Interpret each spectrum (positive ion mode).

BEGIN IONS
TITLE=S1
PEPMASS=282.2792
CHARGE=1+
69.071 3
83.086 10 C6H11+
97.101 7 C7H13+
111.118 4 C8H15+
142.160 6 C9H20N+
156.175 7 C10H22N+
170.190 5 C11H24N+
184.207 11 C12H26N+ (C6H10O lost)
198.222 10 C13H28N+ (C5H8O lost)
212.203 4
226.217 4
240.269 100 C16H34N+ (C2H2O lost)
241.273 17
282.280 22 precursor
END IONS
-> Composition C18H36NO+; not identified further. (p = 1.00). RT 507 s.
Candidates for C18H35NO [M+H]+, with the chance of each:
- CCCCCCC=CCCCCCCCCNC(C)=O (in silico): 16%
- other: 84%

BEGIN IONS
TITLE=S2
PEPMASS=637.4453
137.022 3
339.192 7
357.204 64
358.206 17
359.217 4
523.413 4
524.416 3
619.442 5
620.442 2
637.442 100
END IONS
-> No confident match or formula. RT 561 s.

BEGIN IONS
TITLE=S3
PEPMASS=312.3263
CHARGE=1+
88.076 15 C4H10NO+
310.310 10
312.326 100 precursor
END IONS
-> C20H42NO+; most likely C20H41NO as [M+H]+. No structure assigned. (p = 0.94). RT 564 s.

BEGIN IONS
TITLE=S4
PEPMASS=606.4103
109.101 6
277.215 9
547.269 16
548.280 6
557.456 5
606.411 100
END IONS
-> No annotation. RT 573 s.

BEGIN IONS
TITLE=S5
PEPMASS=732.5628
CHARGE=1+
262.254 28 C18H32N+
263.237 7 C18H31O+
272.257 8
280.264 44 C18H34NO+
281.268 8
298.274 20 C18H36NO2+
299.278 6
534.488 21 C34H64NO3+
535.492 9
552.499 100 C34H66NO4+
553.503 50
554.507 10
570.509 46 C34H68NO5+
571.513 24
END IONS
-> C40H78NO10+; most likely C40H77NO10 as [M+H]+. No structure assigned. (p = 0.99). RT 580 s.

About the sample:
Source given for the study: food metagenome
Acquired on: maXis
Method: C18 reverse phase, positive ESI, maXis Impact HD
Material: food
Extract: ethanol-water
Study: GFOP - Food - Plate1-26;28
Keywords: Food, Global FoodOmics, GFOP, Beverage
